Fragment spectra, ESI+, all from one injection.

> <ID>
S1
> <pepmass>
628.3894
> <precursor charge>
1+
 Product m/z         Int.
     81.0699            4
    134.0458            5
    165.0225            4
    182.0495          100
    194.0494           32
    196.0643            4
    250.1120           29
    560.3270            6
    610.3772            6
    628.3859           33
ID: No annotation. RT = 736 s

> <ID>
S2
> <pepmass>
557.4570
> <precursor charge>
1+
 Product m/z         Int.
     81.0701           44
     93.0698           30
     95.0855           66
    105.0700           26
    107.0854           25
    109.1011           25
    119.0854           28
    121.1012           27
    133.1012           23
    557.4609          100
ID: Unknown. RT = 737 s

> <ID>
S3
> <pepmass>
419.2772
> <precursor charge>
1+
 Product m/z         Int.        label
     81.0697            4      C6H9+
     83.0103            4  C2H4NaO2+
     83.0853            3     C6H11+
     95.0492           15     C6H7O+
     95.0853            3     C7H11+
     97.1012            3     C7H13+
    109.1011            3     C8H13+
    277.2517           15   C19H33O+
    359.2554           13 C21H36NaO3+
    419.2755          100  precursor
ID: C23H40NaO5+; most likely C23H40O5 as [M+Na]+. No structure assigned. RT = 738 s

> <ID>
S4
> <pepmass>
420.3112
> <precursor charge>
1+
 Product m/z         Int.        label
     71.0858           11     C5H11+
     81.0700            7      C6H9+
     85.1012            7     C6H13+
     95.0855            8     C7H11+
    108.0443           24    C6H6NO+
    110.0600           10    C6H8NO+
    136.0393           81   C7H6NO2+
    154.0499           11   C7H8NO3+
    402.3008            6 C25H40NO3+
    420.3106          100  precursor
ID: The ion is C25H42NO4+. Likely class: Benzene and substituted derivatives. RT = 742 s

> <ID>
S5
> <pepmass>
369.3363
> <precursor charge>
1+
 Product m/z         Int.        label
     71.0859           10     C5H11+
     81.0700           86      C6H9+
     83.0857           37     C6H11+
     85.1013            7     C6H13+
     95.0855          100     C7H11+
     97.1012           36     C7H13+
    109.1012           50     C8H13+
    111.1168           16     C8H15+
    123.1166           22
    137.1327            7    C10H17+
ID: The ion is C23H45O3+. RT = 743 s

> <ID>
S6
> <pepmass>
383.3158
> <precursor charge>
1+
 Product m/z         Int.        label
     79.0544            8      C6H7+
     81.0700          100      C6H9+
     83.0856           30     C6H11+
     95.0491            9
     95.0855           94     C7H11+
     97.1011           33     C7H13+
    109.1012           56     C8H13+
    111.1167           14     C8H15+
    123.1166           26
    137.1324            9    C10H17+
ID: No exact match. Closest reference: 2,4-dihydroxyheptadecyl acetate, CCCCCCCCCCCCCC(O)CC(O)COC(C)=O ([M+H-H2O]+ 313.2737), shifted by +70.0419 (+C4H6O). 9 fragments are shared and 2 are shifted. That gives C23H43O4+. The scaffold is a hypothesis. RT = 744 s

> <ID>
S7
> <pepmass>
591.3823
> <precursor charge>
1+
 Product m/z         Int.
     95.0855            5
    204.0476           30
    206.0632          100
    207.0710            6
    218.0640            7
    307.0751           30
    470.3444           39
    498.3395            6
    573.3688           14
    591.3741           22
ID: No annotation. RT = 747 s

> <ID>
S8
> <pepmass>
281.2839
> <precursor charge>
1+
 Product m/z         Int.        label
     71.0494           13     C4H7O+
     71.0858           17     C5H11+
     81.0700           65      C6H9+
     83.0856           36     C6H11+
     95.0855          100     C7H11+
     97.1012           35     C7H13+
    109.1011           48     C8H13+
    111.1168           11     C8H15+
    123.1169           15
    281.2838           35  precursor
ID: The ion is C19H37O+. RT = 751 s

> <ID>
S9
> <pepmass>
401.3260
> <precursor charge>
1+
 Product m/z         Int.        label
     71.0857            8     C5H11+
     81.0700          100      C6H9+
     83.0857           38     C6H11+
     95.0855           99     C7H11+
     97.1012           36     C7H13+
    109.1012           55     C8H13+
    111.1168           18     C8H15+
    123.1167           35
    137.1325            8    C10H17+
    323.2937            8  C21H39O2+
ID: C23H45O5+; most likely C23H44O5 as [M+H]+. No structure assigned. RT = 752 s

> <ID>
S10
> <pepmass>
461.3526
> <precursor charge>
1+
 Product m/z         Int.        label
     81.0700            2      C6H9+
     91.0542            2      C7H7+
    119.0857            3     C9H11+
    136.0393            2
    144.0807          100   C10H10N+
    182.0958            2
    223.0866            4
    225.1014           14
    238.1082            2
    461.3515           44  precursor
ID: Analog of FA 20:4 amide of tryptamine; mass difference +14.0157, +CH2. (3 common, 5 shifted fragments) So [M+H]+ of C31H44N2O. Likely change: one more CH2 (methylated form or homolog). The link is tentative. RT = 752 s

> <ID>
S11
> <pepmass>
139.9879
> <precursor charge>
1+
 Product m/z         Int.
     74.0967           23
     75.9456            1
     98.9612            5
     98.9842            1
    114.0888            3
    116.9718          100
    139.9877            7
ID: Unassigned. RT = 752 s

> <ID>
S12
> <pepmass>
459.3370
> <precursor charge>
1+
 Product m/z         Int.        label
    144.0808            5   C10H10N+
    195.0918            2
    196.0984            2
    222.0784            3
    223.0868           12 C14H11N2O+
    224.0943           73 C14H12N2O+•
    225.1022            4 C14H13N2O+
    237.1021           20 C15H13N2O+
    431.3414            6  C30H43N2+
    459.3367          100  precursor
ID: Best formula C31H42N2O as [M+H]+; not identified further. RT = 752 s

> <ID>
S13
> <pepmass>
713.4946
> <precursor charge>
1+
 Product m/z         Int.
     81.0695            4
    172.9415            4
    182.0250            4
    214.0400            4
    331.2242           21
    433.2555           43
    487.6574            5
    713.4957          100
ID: Unknown. RT = 760 s

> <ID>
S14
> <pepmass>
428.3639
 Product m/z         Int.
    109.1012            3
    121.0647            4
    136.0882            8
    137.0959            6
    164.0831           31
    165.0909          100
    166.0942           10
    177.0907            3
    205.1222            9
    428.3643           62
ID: Unknown. RT = 764 s

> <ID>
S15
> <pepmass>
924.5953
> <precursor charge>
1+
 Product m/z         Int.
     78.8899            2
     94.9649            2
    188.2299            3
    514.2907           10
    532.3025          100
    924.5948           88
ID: Not annotated. RT = 769 s

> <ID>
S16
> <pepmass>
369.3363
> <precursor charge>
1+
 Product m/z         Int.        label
     71.0858           10     C5H11+
     81.0700           82      C6H9+
     83.0856           37     C6H11+
     95.0855          100     C7H11+
     97.1012           38     C7H13+
    109.1012           48     C8H13+
    111.1169           16     C8H15+
    123.1167           19
    137.1324            9    C10H17+
    309.3141            6   C21H41O+
ID: The ion is C23H45O3+. RT = 771 s

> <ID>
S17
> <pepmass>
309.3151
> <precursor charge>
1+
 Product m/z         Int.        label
     71.0492           11     C4H7O+
     71.0858           11     C5H11+
     81.0700           72      C6H9+
     83.0857           39     C6H11+
     95.0855          100     C7H11+
     97.1012           31     C7H13+
    109.1012           44     C8H13+
    111.1171           12     C8H15+
    123.1168           18
    309.3148           28  precursor
ID: The ion is C21H41O+. RT = 772 s

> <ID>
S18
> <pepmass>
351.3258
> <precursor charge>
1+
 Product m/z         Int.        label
     71.0858           14     C5H11+
     79.0543            8      C6H7+
     81.0700          100      C6H9+
     83.0856           36     C6H11+
     93.0700            7      C7H9+
     95.0855           99     C7H11+
     97.1012           32     C7H13+
    109.1011           45     C8H13+
    111.1169            9     C8H15+
    123.1168           19
ID: The ion is C23H43O2+. RT = 772 s

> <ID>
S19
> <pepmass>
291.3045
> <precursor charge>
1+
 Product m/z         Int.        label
     79.0542           14      C6H7+
     81.0700           84      C6H9+
     83.0855           20     C6H11+
     93.0698           12      C7H9+
     95.0855          100     C7H11+
     97.1012           19     C7H13+
    107.0854           13     C8H11+
    109.1011           43     C8H13+
    123.1168           14
    291.3032           11  precursor
ID: The ion is C21H39+. RT = 772 s

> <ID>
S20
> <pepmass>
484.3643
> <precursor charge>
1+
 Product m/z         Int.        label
     79.0544           40      C6H7+
     81.0700          100      C6H9+
     93.0699           63      C7H9+
     95.0855           94     C7H11+
    107.0854           43     C8H11+
    109.1012           46     C8H13+
    121.1011           69
    135.1166           50
    287.2730           34    C21H35+
    347.2948           23  C23H39O2+
ID: C27H50NO6+; most likely C27H46O6 as [M+NH4]+. No structure assigned. RT = 780 s.
Possible structures for C27H46O6 [M+NH4]+ (probability): CCCCCC=CCC=CCCCCCCCC(CC(COC(C)=O)OC(C)=O)OC(C)=O (in silico), p=0.06; CC(=O)OCCC(CCCC1(C)C(C)CCC2(C)C(COC(C)=O)CCCC12)COC(C)=O (in silico), p=0.03; other, p=0.91

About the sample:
Organisms in the study include: Homo sapiens, Solanum lycopersicum
Instrument: Q Exactive
Group: mixture percent fecal 1_fecal 2_tomato_serum: 100_0_0_0
Method: C18 chromatography, positive mode, Q Exactive
Extract: 70/30 methanol/water, SPE
Material: human fecal extract
Title: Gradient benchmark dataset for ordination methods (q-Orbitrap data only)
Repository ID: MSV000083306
